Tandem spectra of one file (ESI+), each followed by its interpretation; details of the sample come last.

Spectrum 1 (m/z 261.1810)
243.1706:999 = C12H23N2O3+
261.1815:883 = C12H25N2O4+ precursor
226.1438:562 = C12H20NO3+
100.1122:336 = C6H14N+
98.0965:268 = C6H12N+
117.1387:234 = C6H17N2+
196.1334:177 = C11H18NO2+
86.0967:146 = C5H12N+
84.0810:126 = C5H10N+
219.1332:105 = C9H19N2O4+
81.0701:97 = C6H9+
244.1546:84 = C12H22NO4+
214.1435:78 = C11H20NO3+
148.0606:74 = C5H10NO4+
Identity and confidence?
Likely formula C12H24N2O4 ([M+H]+, ion C12H25N2O4+). It comes off at 1.0 min.

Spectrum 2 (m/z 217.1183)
182.0814:999 = C9H12NO3+
200.0918:687 = C9H14NO4+
128.0707:298 = C6H10NO2+
111.0442:259 = C6H7O2+
155.0705:198 = C8H11O3+
173.0811:186 = C8H13O4+
172.0968:173 = C8H14NO3+
100.0757:144 = C5H10NO+
110.0601:141 = C6H8NO+
164.0708:100 = C9H10NO2+
129.0550:78 = C6H9O3+
138.0916:52 = C8H12NO+
158.0814:52 = C7H12NO3+
112.0757:45 = C6H10NO+
What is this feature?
The ion is C9H17N2O4+. It comes off at 1.1 min.

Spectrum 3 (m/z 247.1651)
212.1282:999 = C11H18NO3+
128.0706:436 = C6H10NO2+
230.1391:355 = C11H20NO4+
247.1659:265 = C11H23N2O4+ precursor
85.0650:264 = C5H9O+
102.0914:192 = C5H12NO+
229.1549:181 = C11H21N2O3+
84.0810:175 = C5H10N+
100.0757:163 = C5H10NO+
111.0442:152 = C6H7O2+
184.1333:84 = C10H18NO2+
194.1174:77 = C11H16NO2+
120.1018:76 = C5H14NO2+
101.1156:60
Best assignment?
The ion is C11H23N2O4+. It comes off at 1.1 min.

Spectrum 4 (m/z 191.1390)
128.0706:999 = C6H10NO2+
146.0812:225 = C6H12NO3+
100.0757:184 = C5H10NO+
111.0441:170
101.0233:63 = C4H5O3+
99.0441:48 = C5H7O2+
Annotation?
The ion is C8H19N2O3+. It comes off at 1.2 min.

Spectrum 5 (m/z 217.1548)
200.1282:999 = C10H18NO3+
173.0809:243
155.0704:238
111.0441:205 = C6H7O2+
217.1530:204 = C10H21N2O3+ precursor
172.1333:178 = C9H18NO2+
182.1175:109 = C10H16NO2+
128.0705:109 = C6H10NO2+
100.0757:97 = C5H10NO+
129.0547:83 = C6H9O3+
90.0913:58 = C4H12NO+
83.0493:49 = C5H7O+
101.0597:43 = C5H9O2+
Which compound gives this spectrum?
Likely formula C10H20N2O3 ([M+H]+, ion C10H21N2O3+). It comes off at 1.5 min.

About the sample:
Source given for the study: environmental samples
Instrument: Q Exactive
Study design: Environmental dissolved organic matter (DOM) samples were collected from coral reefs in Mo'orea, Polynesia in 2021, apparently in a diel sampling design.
Setting: coral reef
Material: reef water dissolved organic matter
Dataset: Moorea2021 Diel PearlJam Recharge
Accession: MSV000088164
